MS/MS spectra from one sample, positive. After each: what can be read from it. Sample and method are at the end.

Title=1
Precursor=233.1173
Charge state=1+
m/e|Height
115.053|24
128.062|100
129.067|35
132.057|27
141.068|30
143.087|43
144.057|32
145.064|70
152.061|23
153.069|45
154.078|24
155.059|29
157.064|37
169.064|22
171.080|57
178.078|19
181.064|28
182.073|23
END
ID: Ion formula C14H17O3+; adduct and structure open. (p = 1.00). Retention 187 s.
Annotated peaks: m/z 115.053 C9H7+; m/z 128.062 C10H8+•; m/z 132.057 C9H8O+•; m/z 144.057 C10H8O+•; m/z 145.064 C10H9O+ (C4H8O2 lost); m/z 153.069 C12H9+ (C2H8O3 lost); m/z 154.078 C12H10+•; m/z 157.064 C11H9O+ (C3H8O2 lost); m/z 171.080 C12H11O+ (C2H6O2 lost); m/z 178.078 C14H10+•; m/z 181.064 C13H9O+ (CH8O2 lost); m/z 182.073 C13H10O+•
Structure candidates for C14H16O3 [M+H]+, most likely first: 0.10 fraxinellone, CC1=C2C(=O)OC(c3ccoc3)C2(C)CCC1; 0.90 other

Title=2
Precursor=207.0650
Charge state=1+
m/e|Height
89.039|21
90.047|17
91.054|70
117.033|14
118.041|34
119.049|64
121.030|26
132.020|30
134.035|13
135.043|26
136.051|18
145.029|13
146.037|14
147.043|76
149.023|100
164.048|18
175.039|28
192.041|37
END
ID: Ion formula C11H11O4+; adduct and structure open. (p = 1.00). Retention 188 s.
Annotated peaks: m/z 89.039 C7H5+; m/z 90.047 C7H6+•; m/z 91.054 C7H7+; m/z 117.033 C8H5O+ (C3H6O3 lost); m/z 118.041 C8H6O+•; m/z 119.049 C8H7O+ (C3H4O3 lost); m/z 134.035 C8H6O2+•; m/z 135.043 C8H7O2+ (C3H4O2 lost); m/z 136.051 C8H8O2+•; m/z 145.029 C9H5O2+ (C2H6O2 lost); m/z 146.037 C9H6O2+•; m/z 147.043 C9H7O2+ (C2H4O2 lost); m/z 149.023 C8H5O3+ (C3H6O lost); m/z 164.048 C9H8O3+•; m/z 175.039 C10H7O3+ (CH4O lost); m/z 192.041 C10H8O4+•

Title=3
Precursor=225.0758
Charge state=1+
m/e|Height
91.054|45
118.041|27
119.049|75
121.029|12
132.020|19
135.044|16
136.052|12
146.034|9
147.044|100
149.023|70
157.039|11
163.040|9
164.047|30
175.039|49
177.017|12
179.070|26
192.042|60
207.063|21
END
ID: Tentative: Sinapic acid (C11H12O5, [M+H]+), c1(C=CC(=O)O)cc(OC)c(O)c(OC)c1, or a close isomer. Retention 188 s.
Annotated peaks: m/z 91.054 C7H7+; m/z 118.041 C8H6O+•; m/z 119.049 C8H7O+; m/z 121.029 C7H5O2+; m/z 135.044 C8H7O2+ (C3H6O3 lost); m/z 147.044 C9H7O2+ (C2H6O3 lost); m/z 149.023 C8H5O3+ (C3H8O2 lost); m/z 163.040 C9H7O3+ (C2H6O2 lost); m/z 164.047 C9H8O3+•; m/z 175.039 C10H7O3+ (CH6O2 lost); m/z 177.017 C9H5O4+ (C2H8O lost); m/z 179.070 C10H11O3+ (CH2O2 lost); m/z 192.042 C10H8O4+•

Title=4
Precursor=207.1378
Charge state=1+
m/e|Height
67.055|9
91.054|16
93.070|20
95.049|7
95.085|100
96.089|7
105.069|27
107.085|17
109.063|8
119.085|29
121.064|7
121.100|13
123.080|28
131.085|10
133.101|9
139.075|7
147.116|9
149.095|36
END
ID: Ion formula C13H19O2+; adduct and structure open. (p = 1.00). Retention 191 s.
Annotated peaks: m/z 67.055 C5H7+; m/z 91.054 C7H7+; m/z 93.070 C7H9+; m/z 95.049 C6H7O+; m/z 95.085 C7H11+; m/z 105.069 C8H9+; m/z 107.085 C8H11+; m/z 119.085 C9H11+ (C4H8O2 lost); m/z 121.064 C8H9O+ (C5H10O lost); m/z 121.100 C9H13+ (C4H6O2 lost); m/z 123.080 C8H11O+ (C5H8O lost); m/z 131.085 C10H11+ (C3H8O2 lost); m/z 133.101 C10H13+ (C3H6O2 lost); m/z 139.075 C8H11O2+ (C5H8 lost); m/z 147.116 C11H15+ (C2H4O2 lost); m/z 149.095 C10H13O+ (C3H6O lost)

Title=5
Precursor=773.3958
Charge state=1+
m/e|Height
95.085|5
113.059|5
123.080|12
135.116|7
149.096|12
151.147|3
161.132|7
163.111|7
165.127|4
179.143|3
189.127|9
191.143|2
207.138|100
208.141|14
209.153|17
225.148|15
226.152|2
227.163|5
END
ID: Ion formula C38H61O16+; adduct and structure open. (p = 0.98). Retention 192 s.
Annotated peaks: m/z 95.085 C7H11+; m/z 113.059 C6H9O2+; m/z 123.080 C8H11O+; m/z 135.116 C10H15+; m/z 149.096 C10H13O+; m/z 161.132 C12H17+; m/z 163.111 C11H15O+; m/z 189.127 C13H17O+; m/z 207.138 C13H19O2+; m/z 209.153 C13H21O2+; m/z 225.148 C13H21O3+; m/z 227.163 C13H23O3+
Structure candidates for C19H30O8 [2M+H]+, most likely first: 0.13 CC1=C(C=CC(C)O)C(C)(C)CC(OC2OC(CO)C(O)C(O)C2O)C1=O (in silico); 0.05 Apocynoside I, CC(O)C=CC1C(COC2OC(CO)C(O)C(O)C2O)=CC(=O)CC1(C)C; 0.04 CC1=CC(=O)CC(C)(C)C1=CC(O)C(C)OC1OC(CO)C(O)C(O)C1O; 0.04 CC1=C(C=CC(C)OC2OC(CO)C(O)C(O)C2O)C(C)(C)CC(O)C1=O; 0.74 other

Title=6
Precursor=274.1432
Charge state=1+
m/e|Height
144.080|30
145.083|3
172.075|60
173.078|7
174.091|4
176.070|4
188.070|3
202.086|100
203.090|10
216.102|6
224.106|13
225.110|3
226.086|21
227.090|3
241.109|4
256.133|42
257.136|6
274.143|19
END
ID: C16H20NO3+; most likely C16H19NO3 as [M+H]+. No structure assigned. Class: Quinolines and derivatives. (p = 0.93). Retention 195 s.
Annotated peaks: m/z 144.080 C10H10N+; m/z 172.075 C11H10NO+; m/z 176.070 C10H10NO2+ (C6H10O lost); m/z 202.086 C12H12NO2+ (C4H8O lost); m/z 216.102 C13H14NO2+ (C3H6O lost); m/z 224.106 C15H14NO+ (CH6O2 lost); m/z 226.086 C14H12NO2+ (C2H8O lost); m/z 256.133 C16H18NO2+ (H2O lost); m/z 274.143 C16H20NO3+ (precursor)
Structure candidates, most likely first: 0.14 COc1c(CC2OC2(C)C)c(=O)n(C)c2ccccc12 as [M+H]+; 0.11 Edulinine, COc1c(CC(O)C(C)(C)O)c(=O)n(C)c2ccccc12 as [M+H-H2O]+; 0.11 Orijanone, COc1c(CC(=O)C(C)C)c(=O)n(C)c2ccccc12 as [M+H]+; 0.06 COc1c2c(nc3c(C)cccc13)OC(C(C)(C)O)C2 as [M+H]+ (in silico); 0.58 other

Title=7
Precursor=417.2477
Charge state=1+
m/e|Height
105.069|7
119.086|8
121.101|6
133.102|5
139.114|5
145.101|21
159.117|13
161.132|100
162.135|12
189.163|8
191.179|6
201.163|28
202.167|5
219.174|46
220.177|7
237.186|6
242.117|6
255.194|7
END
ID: C21H37O8+; most likely C21H36O8 as [M+H]+. No structure assigned. Class: Prenol lipids. (p = 0.94). Retention 196 s.
Annotated peaks: m/z 105.069 C8H9+; m/z 119.086 C9H11+; m/z 121.101 C9H13+; m/z 133.102 C10H13+; m/z 145.101 C11H13+; m/z 159.117 C12H15+; m/z 161.132 C12H17+; m/z 189.163 C14H21+; m/z 191.179 C14H23+; m/z 201.163 C15H21+; m/z 219.174 C15H23O+

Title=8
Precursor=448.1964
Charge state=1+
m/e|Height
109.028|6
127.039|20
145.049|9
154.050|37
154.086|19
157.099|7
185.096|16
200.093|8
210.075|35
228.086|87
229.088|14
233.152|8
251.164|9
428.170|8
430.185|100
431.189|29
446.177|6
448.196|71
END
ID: Ion formula probably C23H30NO8+. (p = 0.53). Retention 197 s.
Annotated peaks: m/z 109.028 C6H5O2+; m/z 127.039 C6H7O3+; m/z 145.049 C6H9O4+; m/z 154.050 C7H8NO3+; m/z 154.086 C8H12NO2+; m/z 185.096 C13H13O+; m/z 210.075 C10H12NO4+; m/z 228.086 C10H14NO5+; m/z 251.164 C15H23O3+; m/z 430.185 C23H28NO7+ (H2O lost); m/z 448.196 C23H30NO8+ (precursor)

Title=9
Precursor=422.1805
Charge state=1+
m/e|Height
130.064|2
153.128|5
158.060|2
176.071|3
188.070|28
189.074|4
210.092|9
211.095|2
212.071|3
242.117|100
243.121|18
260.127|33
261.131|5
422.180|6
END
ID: C21H28NO8+; most likely C21H27NO8 as [M+H]+. No structure assigned. Class: Quinolines and derivatives. (p = 0.93). Retention 198 s.
Annotated peaks: m/z 153.128 C10H17O+; m/z 188.070 C11H10NO2+; m/z 210.092 C14H12NO+; m/z 242.117 C15H16NO2+; m/z 260.127 C15H18NO3+; m/z 422.180 C21H28NO8+ (precursor)
Structure candidates for C21H27NO8 [M+H]+, most likely first: 0.12 COc1c2c(nc3ccccc13)OC(C)(C)C(OC1OC(CO)C(O)C(O)C1O)C2 (in silico); 0.88 other

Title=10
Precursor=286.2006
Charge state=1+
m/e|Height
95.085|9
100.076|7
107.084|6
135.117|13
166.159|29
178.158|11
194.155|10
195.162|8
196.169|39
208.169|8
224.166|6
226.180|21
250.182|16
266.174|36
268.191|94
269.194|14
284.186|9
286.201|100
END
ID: Ion formula C15H28NO4+; adduct and structure open. (p = 0.99). Retention 198 s.
Annotated peaks: m/z 95.085 C7H11+; m/z 100.076 C5H10NO+; m/z 107.084 C8H11+; m/z 135.117 C10H15+; m/z 166.159 C11H20N+; m/z 178.158 C12H20N+; m/z 196.169 C12H22NO+ (C3H6O3 lost); m/z 208.169 C13H22NO+ (C2H6O3 lost); m/z 226.180 C13H24NO2+ (C2H4O2 lost); m/z 268.191 C15H26NO3+ (H2O lost); m/z 286.201 C15H28NO4+ (precursor)

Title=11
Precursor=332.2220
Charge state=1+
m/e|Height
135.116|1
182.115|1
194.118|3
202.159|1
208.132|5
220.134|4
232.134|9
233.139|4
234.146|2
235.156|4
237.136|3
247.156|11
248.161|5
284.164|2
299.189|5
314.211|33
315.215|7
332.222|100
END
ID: Ion formula C20H30NO3+; adduct and structure open. (p = 0.99). Retention 199 s.
Annotated peaks: m/z 194.118 C11H16NO2+; m/z 208.132 C12H18NO2+; m/z 232.134 C14H18NO2+; m/z 235.156 C14H21NO2+•; m/z 247.156 C15H21NO2+•; m/z 284.164 C18H22NO2+ (C2H8O lost); m/z 299.189 C19H25NO2+•; m/z 314.211 C20H28NO2+ (H2O lost); m/z 332.222 C20H30NO3+ (precursor)

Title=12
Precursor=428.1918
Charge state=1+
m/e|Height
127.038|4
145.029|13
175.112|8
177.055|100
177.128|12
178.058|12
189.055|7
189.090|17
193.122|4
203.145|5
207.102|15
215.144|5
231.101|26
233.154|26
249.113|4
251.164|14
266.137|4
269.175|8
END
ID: C20H30NO9+; most likely C20H26O9 as [M+NH4]+. No structure assigned. (p = 0.98). Retention 205 s.
Annotated peaks: m/z 127.038 C6H7O3+; m/z 145.029 C9H5O2+; m/z 175.112 C12H15O+; m/z 177.055 C10H9O3+; m/z 177.128 C12H17O+; m/z 189.055 C11H9O3+; m/z 189.090 C12H13O2+; m/z 207.102 C12H15O3+; m/z 231.101 C14H15O3+; m/z 233.154 C15H21O2+; m/z 251.164 C15H23O3+; m/z 269.175 C15H25O4+

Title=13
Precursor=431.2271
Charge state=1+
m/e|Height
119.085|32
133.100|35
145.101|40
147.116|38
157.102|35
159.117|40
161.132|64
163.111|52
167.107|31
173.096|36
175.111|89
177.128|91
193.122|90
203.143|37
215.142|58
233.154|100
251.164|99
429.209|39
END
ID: C21H35O9+; most likely C21H34O9 as [M+H]+. No structure assigned. Class: Prenol lipids. (p = 0.94). Retention 208 s.
Annotated peaks: m/z 119.085 C9H11+; m/z 133.100 C10H13+; m/z 145.101 C11H13+; m/z 147.116 C11H15+; m/z 157.102 C12H13+; m/z 159.117 C12H15+; m/z 161.132 C12H17+; m/z 163.111 C11H15O+; m/z 167.107 C10H15O2+; m/z 173.096 C12H13O+; m/z 175.111 C12H15O+; m/z 177.128 C12H17O+; m/z 193.122 C12H17O2+; m/z 203.143 C14H19O+; m/z 215.142 C15H19O+; m/z 233.154 C15H21O2+; m/z 251.164 C15H23O3+

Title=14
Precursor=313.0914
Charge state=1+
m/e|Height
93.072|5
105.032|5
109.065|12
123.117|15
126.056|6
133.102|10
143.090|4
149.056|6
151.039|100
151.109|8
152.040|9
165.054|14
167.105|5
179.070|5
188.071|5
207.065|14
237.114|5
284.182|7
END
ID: Ion formula C14H17O8+; adduct and structure open. (p = 0.95). Retention 209 s.
Annotated peaks: m/z 105.032 C7H5O+; m/z 109.065 C7H9O+; m/z 133.102 C10H13+; m/z 151.039 C8H7O3+; m/z 165.054 C9H9O3+; m/z 179.070 C10H11O3+; m/z 207.065 C11H11O4+

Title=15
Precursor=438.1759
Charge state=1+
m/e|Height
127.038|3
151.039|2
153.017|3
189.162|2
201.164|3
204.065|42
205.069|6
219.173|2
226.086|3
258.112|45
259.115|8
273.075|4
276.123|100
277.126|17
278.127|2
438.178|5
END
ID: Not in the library, but it fragments like Columbianetin glucopyranoside (CC(C)(OC1OC(CO)C(O)C(O)C1O)C1Cc2c(ccc3ccc(=O)oc23)O1) offset by +29.0265 = +CH3N. (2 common, 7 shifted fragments) Formula C21H27NO9, [M+H]+. Treat the relationship as a lead only. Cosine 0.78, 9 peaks. Retention 210 s.
Annotated peaks: m/z 204.065 C11H10NO3+; m/z 258.112 C15H16NO3+; m/z 276.123 C15H18NO4+; m/z 438.178 C21H28NO9+ (precursor)

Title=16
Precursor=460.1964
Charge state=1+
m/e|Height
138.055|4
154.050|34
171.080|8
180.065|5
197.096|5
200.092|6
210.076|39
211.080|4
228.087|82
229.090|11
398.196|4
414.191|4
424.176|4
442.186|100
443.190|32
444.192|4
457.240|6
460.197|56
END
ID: Ion formula probably C24H30NO8+. (p = 0.69). Retention 214 s.
Annotated peaks: m/z 154.050 C7H8NO3+; m/z 171.080 C12H11O+; m/z 180.065 C9H10NO3+; m/z 197.096 C14H13O+; m/z 200.092 C9H14NO4+; m/z 210.076 C10H12NO4+; m/z 228.087 C10H14NO5+; m/z 398.196 C23H28NO5+ (CH2O3 lost); m/z 424.176 C24H26NO6+ (2 H2O lost); m/z 442.186 C24H28NO7+ (H2O lost); m/z 460.197 C24H30NO8+ (precursor)

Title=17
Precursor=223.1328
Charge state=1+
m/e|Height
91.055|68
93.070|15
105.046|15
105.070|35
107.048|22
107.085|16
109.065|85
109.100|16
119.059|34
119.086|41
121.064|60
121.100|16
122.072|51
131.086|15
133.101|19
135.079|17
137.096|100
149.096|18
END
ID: C13H19O3+; most likely C13H18O3 as [M+H]+. No structure assigned. (p = 0.91). Retention 215 s.
Annotated peaks: m/z 91.055 C7H7+; m/z 93.070 C7H9+; m/z 105.070 C8H9+; m/z 107.048 C7H7O+; m/z 107.085 C8H11+; m/z 109.065 C7H9O+; m/z 109.100 C8H13+; m/z 119.086 C9H11+; m/z 121.064 C8H9O+; m/z 121.100 C9H13+; m/z 122.072 C8H10O+•; m/z 133.101 C10H13+ (C3H6O3 lost); m/z 137.096 C9H13O+ (C4H6O2 lost); m/z 149.096 C10H13O+ (C3H6O2 lost)

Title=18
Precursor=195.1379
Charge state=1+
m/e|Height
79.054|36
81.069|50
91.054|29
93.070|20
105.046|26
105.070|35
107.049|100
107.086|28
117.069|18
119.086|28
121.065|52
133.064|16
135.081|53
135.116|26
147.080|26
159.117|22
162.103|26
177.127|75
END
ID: C12H19O2+; most likely C12H18O2 as [M+H]+. No structure assigned. Class: Organooxygen compounds. (p = 0.99). Retention 215 s.
Annotated peaks: m/z 79.054 C6H7+; m/z 81.069 C6H9+; m/z 91.054 C7H7+; m/z 93.070 C7H9+; m/z 105.070 C8H9+ (C4H10O2 lost); m/z 107.049 C7H7O+ (C5H12O lost); m/z 119.086 C9H11+ (C3H8O2 lost); m/z 121.065 C8H9O+ (C4H10O lost); m/z 133.064 C9H9O+ (C3H10O lost); m/z 135.081 C9H11O+ (C3H8O lost); m/z 135.116 C10H15+ (C2H4O2 lost); m/z 147.080 C10H11O+ (C2H8O lost); m/z 159.117 C12H15+ (2 H2O lost); m/z 162.103 C11H14O+•; m/z 177.127 C12H17O+ (H2O lost)

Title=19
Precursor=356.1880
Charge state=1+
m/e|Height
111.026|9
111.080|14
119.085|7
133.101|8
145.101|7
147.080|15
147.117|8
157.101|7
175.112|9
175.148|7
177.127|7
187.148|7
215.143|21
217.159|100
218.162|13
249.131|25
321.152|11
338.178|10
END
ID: Ion formula C18H30NO4S+; adduct and structure open. (p = 0.93). Retention 216 s.
Annotated peaks: m/z 111.026 C6H7S+; m/z 111.080 C7H11O+; m/z 119.085 C9H11+; m/z 133.101 C10H13+; m/z 145.101 C11H13+; m/z 147.080 C10H11O+; m/z 147.117 C11H15+; m/z 157.101 C12H13+; m/z 175.112 C12H15O+; m/z 175.148 C13H19+; m/z 177.127 C12H17O+; m/z 187.148 C14H19+; m/z 215.143 C15H19O+; m/z 217.159 C15H21O+; m/z 249.131 C15H21OS+; m/z 321.152 C18H25O3S+ (H2O + NH3 lost); m/z 338.178 C18H28NO3S+ (H2O lost)

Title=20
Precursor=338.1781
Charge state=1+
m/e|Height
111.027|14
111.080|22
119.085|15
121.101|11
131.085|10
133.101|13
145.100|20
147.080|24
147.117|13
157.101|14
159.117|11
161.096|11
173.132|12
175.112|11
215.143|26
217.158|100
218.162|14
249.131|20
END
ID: Ion formula C18H28NO3S+; adduct and structure open. (p = 0.98). Retention 218 s.
Annotated peaks: m/z 111.027 C6H7S+; m/z 111.080 C7H11O+; m/z 119.085 C9H11+; m/z 121.101 C9H13+; m/z 131.085 C10H11+; m/z 133.101 C10H13+; m/z 147.080 C10H11O+; m/z 147.117 C11H15+; m/z 157.101 C12H13+; m/z 159.117 C12H15+; m/z 161.096 C11H13O+; m/z 173.132 C13H17+; m/z 175.112 C12H15O+; m/z 215.143 C15H19O+; m/z 217.158 C15H21O+; m/z 249.131 C15H21OS+ (C3H7NO2 lost)

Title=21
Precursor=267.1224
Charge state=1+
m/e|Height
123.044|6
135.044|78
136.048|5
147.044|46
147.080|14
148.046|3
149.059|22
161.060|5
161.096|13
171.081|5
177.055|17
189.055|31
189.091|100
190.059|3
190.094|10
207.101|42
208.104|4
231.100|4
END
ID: Ion formula C14H19O5+; adduct and structure open. Class: Coumarans. (p = 0.99). Retention 218 s.
Annotated peaks: m/z 123.044 C7H7O2+; m/z 135.044 C8H7O2+; m/z 147.044 C9H7O2+; m/z 147.080 C10H11O+; m/z 149.059 C9H9O2+; m/z 161.060 C10H9O2+; m/z 161.096 C11H13O+; m/z 171.081 C12H11O+ (C2H8O4 lost); m/z 177.055 C10H9O3+ (C4H10O2 lost); m/z 189.055 C11H9O3+ (C3H10O2 lost); m/z 189.091 C12H13O2+ (C2H6O3 lost); m/z 207.101 C12H15O3+ (C2H4O2 lost)

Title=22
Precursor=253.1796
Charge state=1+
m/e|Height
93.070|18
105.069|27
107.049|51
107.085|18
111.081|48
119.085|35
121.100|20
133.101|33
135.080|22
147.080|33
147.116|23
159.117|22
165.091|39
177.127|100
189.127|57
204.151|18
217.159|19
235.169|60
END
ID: Ion formula C15H25O3+; adduct and structure open. (p = 1.00). Retention 220 s.
Annotated peaks: m/z 93.070 C7H9+; m/z 105.069 C8H9+; m/z 107.049 C7H7O+; m/z 107.085 C8H11+; m/z 111.081 C7H11O+; m/z 119.085 C9H11+; m/z 121.100 C9H13+; m/z 133.101 C10H13+; m/z 135.080 C9H11O+; m/z 147.116 C11H15+; m/z 159.117 C12H15+ (C3H10O3 lost); m/z 165.091 C10H13O2+ (C5H12O lost); m/z 177.127 C12H17O+ (C3H8O2 lost); m/z 189.127 C13H17O+ (C2H8O2 lost); m/z 204.151 C14H20O+•; m/z 217.159 C15H21O+ (2 H2O lost); m/z 235.169 C15H23O2+ (H2O lost)

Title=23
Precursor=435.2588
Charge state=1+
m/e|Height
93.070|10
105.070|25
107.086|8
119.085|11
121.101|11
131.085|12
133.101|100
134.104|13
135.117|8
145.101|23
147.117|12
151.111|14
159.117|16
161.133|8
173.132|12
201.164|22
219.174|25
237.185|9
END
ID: C21H39O9+; most likely C21H38O9 as [M+H]+. No structure assigned. (p = 0.97). Retention 220 s.
Annotated peaks: m/z 93.070 C7H9+; m/z 105.070 C8H9+; m/z 107.086 C8H11+; m/z 119.085 C9H11+; m/z 121.101 C9H13+; m/z 131.085 C10H11+; m/z 133.101 C10H13+; m/z 135.117 C10H15+; m/z 145.101 C11H13+; m/z 147.117 C11H15+; m/z 151.111 C10H15O+; m/z 159.117 C12H15+; m/z 161.133 C12H17+; m/z 173.132 C13H17+; m/z 201.164 C15H21+; m/z 219.174 C15H23O+; m/z 237.185 C15H25O2+

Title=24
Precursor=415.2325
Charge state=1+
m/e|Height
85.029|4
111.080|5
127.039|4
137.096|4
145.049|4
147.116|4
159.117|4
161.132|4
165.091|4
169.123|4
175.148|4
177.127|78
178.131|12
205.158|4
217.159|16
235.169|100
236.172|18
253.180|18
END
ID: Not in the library, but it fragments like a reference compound (CC(=O)CCC1=C(C)C(OC2OC(CO)C(O)C(O)C2O)C(O)CC1(C)C) offset by +26.0157 = +C2H2. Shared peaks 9, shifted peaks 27. Ion C21H35O8+, neutral C21H34O8. The formula is firmer than the structure. Retention 220 s.
Annotated peaks: m/z 85.029 C4H5O2+; m/z 111.080 C7H11O+; m/z 127.039 C6H7O3+; m/z 137.096 C9H13O+; m/z 147.116 C11H15+; m/z 159.117 C12H15+; m/z 161.132 C12H17+; m/z 165.091 C10H13O2+; m/z 175.148 C13H19+; m/z 177.127 C12H17O+; m/z 217.159 C15H21O+; m/z 235.169 C15H23O2+; m/z 253.180 C15H25O3+

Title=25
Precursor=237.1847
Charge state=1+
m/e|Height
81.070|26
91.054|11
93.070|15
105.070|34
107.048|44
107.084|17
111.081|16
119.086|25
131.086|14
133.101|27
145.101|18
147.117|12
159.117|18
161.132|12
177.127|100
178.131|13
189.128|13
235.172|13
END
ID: C15H25O2+; most likely C15H24O2 as [M+H]+. No structure assigned. (p = 0.98). Retention 221 s.
Annotated peaks: m/z 81.070 C6H9+; m/z 91.054 C7H7+; m/z 93.070 C7H9+; m/z 105.070 C8H9+; m/z 107.048 C7H7O+; m/z 107.084 C8H11+; m/z 111.081 C7H11O+; m/z 119.086 C9H11+; m/z 133.101 C10H13+; m/z 147.117 C11H15+ (C4H10O2 lost); m/z 159.117 C12H15+ (C3H10O2 lost); m/z 161.132 C12H17+ (C3H8O2 lost); m/z 177.127 C12H17O+ (C3H8O lost)

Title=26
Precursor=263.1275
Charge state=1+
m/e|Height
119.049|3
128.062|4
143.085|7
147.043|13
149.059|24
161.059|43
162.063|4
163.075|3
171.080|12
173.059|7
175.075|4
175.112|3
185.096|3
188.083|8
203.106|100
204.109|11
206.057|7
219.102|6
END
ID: Ion formula C15H19O4+; adduct and structure open. (p = 1.00). Retention 223 s.
Annotated peaks: m/z 143.085 C11H11+; m/z 147.043 C9H7O2+; m/z 149.059 C9H9O2+; m/z 161.059 C10H9O2+; m/z 171.080 C12H11O+ (C3H8O3 lost); m/z 173.059 C11H9O2+ (C4H10O2 lost); m/z 175.075 C11H11O2+ (C4H8O2 lost); m/z 203.106 C13H15O2+ (C2H4O2 lost); m/z 219.102 C13H15O3+ (C2H4O lost)

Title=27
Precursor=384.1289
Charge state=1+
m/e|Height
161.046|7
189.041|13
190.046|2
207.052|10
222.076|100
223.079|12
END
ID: C17H22NO9+; most likely C17H21NO9 as [M+H]+. No structure assigned. (p = 0.99). Retention 225 s.
Annotated peaks: m/z 189.041 C10H7NO3+•; m/z 222.076 C11H12NO4+

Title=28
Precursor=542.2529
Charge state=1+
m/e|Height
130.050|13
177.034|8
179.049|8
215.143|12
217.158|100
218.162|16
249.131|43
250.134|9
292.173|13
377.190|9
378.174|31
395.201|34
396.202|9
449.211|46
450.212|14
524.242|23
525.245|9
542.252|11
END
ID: C25H40N3O8S+; most likely C25H39N3O8S as [M+H]+. No structure assigned. (p = 0.92). Retention 227 s.
Annotated peaks: m/z 130.050 C5H8NO3+; m/z 215.143 C15H19O+; m/z 217.158 C15H21O+; m/z 249.131 C15H21OS+; m/z 292.173 C17H26NOS+; m/z 377.190 C20H29N2O3S+; m/z 378.174 C20H28NO4S+; m/z 395.201 C20H31N2O4S+; m/z 449.211 C23H33N2O5S+ (C2H7NO3 lost); m/z 524.242 C25H38N3O7S+ (H2O lost); m/z 542.252 C25H40N3O8S+ (precursor)

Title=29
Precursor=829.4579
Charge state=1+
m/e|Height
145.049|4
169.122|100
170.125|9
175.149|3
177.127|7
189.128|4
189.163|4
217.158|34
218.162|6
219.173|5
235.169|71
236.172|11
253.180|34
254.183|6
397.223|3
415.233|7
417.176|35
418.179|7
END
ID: Ion formula C42H69O16+; adduct and structure open. (p = 0.98). Retention 228 s.
Annotated peaks: m/z 169.122 C10H17O2+; m/z 177.127 C12H17O+; m/z 217.158 C15H21O+; m/z 219.173 C15H23O+; m/z 235.169 C15H23O2+; m/z 253.180 C15H25O3+; m/z 415.233 C21H35O8+; m/z 417.176 C19H29O10+

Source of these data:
Source given for the study: food metagenome
Mass spectrometer: maXis
Sample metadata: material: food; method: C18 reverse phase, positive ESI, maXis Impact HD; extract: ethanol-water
Project: GFOP - Food - Plate1-26;28
MassIVE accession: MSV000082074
